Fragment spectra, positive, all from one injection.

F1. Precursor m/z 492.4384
- intense (> 25 %): 107.049 [C7H7O+] 149.057
- moderate (5–25 %): 57.070 [C4H9+] 71.085 [C5H11+] 89.059 97.099 108.052 150.059 153.052 163.113 167.072 217.003 231.916 358.282 368.204 419.351 [C27H47O3+]
- faint (≤ 5 %): 203.910 226.953 287.158 414.876
Interpretation: Ion formula C31H58NO3+; adduct and structure open. Another ion of the same compound would help confirm this. RT = 1118 s

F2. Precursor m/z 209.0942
- intense (> 25 %): 72.045 [C3H6NO+] 78.985 [CH3O2S+] 96.995 [CH5O3S+]
- moderate (5–25 %): 115.006 120.048 [C4H10NOS+] 138.059 [C4H12NO2S+] 146.063 [C6H12NOS+] 164.073 [C6H14NO2S+] 173.074 [C7H13N2OS+] 192.068 [C7H14NO3S+]
- faint (≤ 5 %): 73.048 79.983 150.023 181.099 191.084 [C7H15N2O2S+] 209.091
Interpretation: Ion C7H17N2O3S+, likely [M+H]+ of C7H16N2O3S; structure open. RT = 1662 s

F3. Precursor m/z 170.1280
- intense (> 25 %): 68.049 [C4H6N+] 70.065 [C4H8N+] 111.090 [C6H11N2+]
- moderate (5–25 %): 55.056 59.074 62.991 69.034 [C4H5O+] 81.070 [C6H9+] 93.069 [C7H9+] 95.048 [C6H7O+] 99.116 [C7H15+] 105.062 107.081 109.066 110.037 110.068 111.123 112.094 123.078 125.096 127.049 127.079
Interpretation: Ion C8H16N3O+, likely [M+H]+ of C8H15N3O; structure open. RT = 1618 s

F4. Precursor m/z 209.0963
- intense (> 25 %): 72.044 [C3H6NO+] 120.046 [C4H10NOS+]
- moderate (5–25 %): 73.053 78.984 [CH3O2S+] 81.068 [C6H9+] 96.995 [CH5O3S+] 99.046 115.004 124.988 137.132 146.062 150.023 173.073 [C7H13N2OS+] 174.074 192.070 209.093 [precursor]
- faint (≤ 5 %): 100.021
Interpretation: Ion C7H17N2O3S+, likely [M+H]+ of C7H16N2O3S; structure open. RT = 1794 s

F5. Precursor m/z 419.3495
- intense (> 25 %): 57.070 [C4H9+] 71.084 [C5H11+] 107.049 [C7H7O+] 149.022
- moderate (5–25 %): 59.062 75.009 85.101 [C6H13+] 90.977 107.088 108.055 108.988 121.037 121.065 [C8H9O+] 123.082 127.145 137.059 [C8H9O2+] 149.059 [C9H9O2+] 167.070 [C9H11O3+] 168.075 226.951 278.149 282.941
Interpretation: Ion C27H47O3+, likely [M+H]+ of C27H46O3; structure open. RT = 1564 s.
Candidates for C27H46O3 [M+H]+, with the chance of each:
  octadecyl 3-(4-hydroxyphenyl)propanoate, CCCCCCCCCCCCCCCCCCOC(=O)CCc1ccc(O)cc1: 0.34
  3-(4-octadecoxyphenyl)propanoic acid, CCCCCCCCCCCCCCCCCCOc1ccc(CCC(=O)O)cc1: 0.04
  something else: 0.62

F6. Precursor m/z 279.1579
- intense (> 25 %): 149.023 [C8H5O3+] 150.026
- moderate (5–25 %): 57.069 [C4H9+] 69.070 [C5H9+] 83.085 [C6H11+] 87.055 89.061 91.054 [C7H7+] 94.063 100.029 113.098 117.053 [C5H9O3+] 121.027 [C7H5O2+] 121.067 157.099 162.134 167.055 168.041 173.054 192.085 201.049 205.081
Interpretation: Ion C16H23O4+, likely [M+H]+ of C16H22O4; structure open. Likely class: Benzene and substituted derivatives. RT = 1202 s.
Candidates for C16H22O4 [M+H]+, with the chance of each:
  Dibutyl phthalate, CCCCOC(=O)c1ccccc1C(=O)OCCCC: 0.10
  Octyl hydrogen phthalate, CCCCCCCCOC(=O)c1ccccc1C(=O)O: 0.05
  Butyl isobutyl phthalate, CCCCOC(=O)c1ccccc1C(=O)OCC(C)C: 0.04
  Diisobutyl phthalate, CC(C)COC(=O)c1ccccc1C(=O)OCC(C)C: 0.04
  something else: 0.77

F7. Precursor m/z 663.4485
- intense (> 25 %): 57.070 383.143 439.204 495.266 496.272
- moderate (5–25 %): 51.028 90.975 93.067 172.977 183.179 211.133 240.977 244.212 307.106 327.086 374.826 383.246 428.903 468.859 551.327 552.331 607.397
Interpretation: No confident match or formula. RT = 1218 s

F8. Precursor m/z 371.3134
- intense (> 25 %): 71.086 [C5H11+] 111.044 [C6H7O2+] 129.054 [C6H9O3+]
- moderate (5–25 %): 57.069 [C4H9+] 80.946 81.068 83.048 84.053 86.096 89.040 90.975 91.054 [C7H7+] 101.060 [C5H9O2+] 130.055 147.067 163.110 [C11H15O+] 174.127 179.140 201.010 254.100 275.125 369.219
Interpretation: Ion formula C22H43O4+; adduct and structure open. RT = 1543 s

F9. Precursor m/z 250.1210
- intense (> 25 %): 173.072 192.068 [C7H14NO3S+]
- moderate (5–25 %): 59.051 72.043 78.983 [CH3O2S+] 78.999 79.984 81.069 [C6H9+] 86.059 [C4H8NO+] 111.047 114.094 118.029 [C7H4NO+] 120.048 [C4H10NOS+] 121.062 [C6H7N3+•] 142.078 150.024 164.073 [C6H14NO2S+] 168.056 193.076 204.138 250.119 [precursor]
Interpretation: Ion formula C9H20N3O3S+; adduct and structure open. Another ion of the same compound would help confirm this. RT = 1672 s

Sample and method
Organism or sample type: Nepenthes x ventrata
Instrument: Bruker Daltonics maXis series
Preparation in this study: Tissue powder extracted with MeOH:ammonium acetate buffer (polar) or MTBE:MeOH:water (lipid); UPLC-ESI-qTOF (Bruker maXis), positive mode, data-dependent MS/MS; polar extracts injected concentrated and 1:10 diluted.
Sample: extract: non-polar (MTBE); time: 72 h; method: diluted 1:10 injection, positive mode; treatment: fed Drosophila melanogaster; material: pitcher tissue
Title: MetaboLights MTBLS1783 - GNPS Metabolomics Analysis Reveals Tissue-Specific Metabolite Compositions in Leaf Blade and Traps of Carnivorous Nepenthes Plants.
Tags: GNPS Metabolomics MetaboLights
